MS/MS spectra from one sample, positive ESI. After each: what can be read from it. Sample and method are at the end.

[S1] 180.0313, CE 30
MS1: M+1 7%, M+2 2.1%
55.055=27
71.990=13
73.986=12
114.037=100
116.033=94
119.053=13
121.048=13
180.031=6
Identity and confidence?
No confident match or formula. Eluted at 67 s.

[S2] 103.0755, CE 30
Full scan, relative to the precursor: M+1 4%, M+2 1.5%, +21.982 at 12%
59.049=100 (C3H7O+ (C2H4O lost))
61.011=10
103.075=12 (C5H11O2+ (precursor))
Which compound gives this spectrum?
The ion is C5H11O2+. Confidence 1.00. Eluted at 70 s.
Candidates, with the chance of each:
- 2,4-Dimethyl-1,3-dioxolane, CC1COC(C)O1 as [M+H]+, p=0.17
- 2,2-dimethyl-1,3-dioxolane, CC1(C)OCCO1 as [M+H]+, p=0.04
- 2-(2-Methoxyethoxy)ethanol, COCCOCCO as [M+H-H2O]+, p=0.03
- not listed, p=0.76

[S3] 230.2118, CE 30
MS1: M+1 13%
69.070=48 (C5H9+)
83.086=40 (C6H11+)
95.086=38 (C7H11+)
97.101=53 (C7H13+)
121.101=41 (C9H13+)
125.096=28 (C8H13O+)
135.117=29 (C10H15+ (C3H13NO2 lost))
177.164=100 (C13H21+ (2 H2O + NH3 lost))
195.175=71 (C13H23O+ (H2O + NH3 lost))
212.201=47 (C13H26NO+ (H2O lost))
What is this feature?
The ion is C13H28NO2+. Class: Fatty Acyls. Confidence 0.99. Eluted at 69 s.

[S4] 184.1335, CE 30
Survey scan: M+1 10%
55.055=1 (C4H7+)
83.086=6 (C6H11+)
84.045=15 (C4H6NO+)
85.029=23 (C4H5O2+ (C6H13N lost))
100.112=3 (C6H14N+ (C4H4O2 lost))
102.055=33 (C4H8NO2+ (C6H10 lost))
184.133=100 (C10H18NO2+ (precursor))
Which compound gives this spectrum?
The ion is C10H18NO2+. Confidence 1.00. Eluted at 70 s.

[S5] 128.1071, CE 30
69.070=100 (C5H9+ (C2H5NO lost))
71.990=15
83.086=7 (C6H11+ (CH3NO lost))
128.107=19 (C7H14NO+ (precursor))
Best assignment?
The ion is C7H14NO+. Confidence 1.00. Eluted at 65 s.

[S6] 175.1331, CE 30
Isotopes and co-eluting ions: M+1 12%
57.034=12 (C3H5O+)
59.049=100 (C3H7O+)
111.100=10
Annotation?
Ion C9H19O3+, likely [M+H]+ of C9H18O3; structure open. Confidence 0.93. Eluted at 70 s.
Candidates, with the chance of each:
- 2,4,6-Triethyl-1,3,5-trioxane, CCC1OC(CC)OC(CC)O1 as [M+H]+, p=0.30
- 2,5,8-trimethyl-1,4,7-trioxonane, CC1COC(C)COC(C)CO1 as [M+H]+, p=0.05
- 2-[2-(2-hydroxypropoxy)propoxy]propan-1-ol, CC(O)COC(C)COC(C)CO as [M+H-H2O]+, p=0.04
- 2,5,9-trimethyl-1,4,7-trioxonane, CC1COCC(C)OC(C)CO1 as [M+H]+, p=0.03
- 2-(2-prop-1-enoxypropoxy)propan-1-ol, CC=COC(C)COC(C)CO as [M+H]+, p=0.03
- not listed, p=0.55

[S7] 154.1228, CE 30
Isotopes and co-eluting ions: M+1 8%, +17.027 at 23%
72.045=4 (C3H6NO+ (C6H10 lost))
83.060=1
95.085=1 (C7H11+ (C2H5NO lost))
126.091=2 (C7H12NO+ (C2H4 lost))
154.123=100 (C9H16NO+ (precursor))
Which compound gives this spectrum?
The ion is C9H16NO+. Confidence 0.99. Eluted at 72 s.

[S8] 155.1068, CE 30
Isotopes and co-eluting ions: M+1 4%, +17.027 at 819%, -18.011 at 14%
55.055=12 (C4H7+)
59.050=6 (C3H7O+ (C6H8O lost))
67.054=100 (C5H7+ (C4H8O2 lost))
81.070=13 (C6H9+ (C3H6O2 lost))
83.086=9 (C6H11+ (C3H4O2 lost))
91.054=5 (C7H7+ (C2H8O2 lost))
95.086=5 (C7H11+ (C2H4O2 lost))
109.101=40 (C8H13+ (CH2O2 lost))
110.097=9
What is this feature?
The ion is C9H15O2+. Confidence 1.00. Eluted at 68 s.

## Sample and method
Organism or sample type: Arabidopsis thaliana
MS platform: Thermo Q Exactive HF hybrid Orbitrap
Material: plant tissue
Method: HILIC amide, positive mode
Dataset: Arabidopsis Nit1 knockout metabolomics
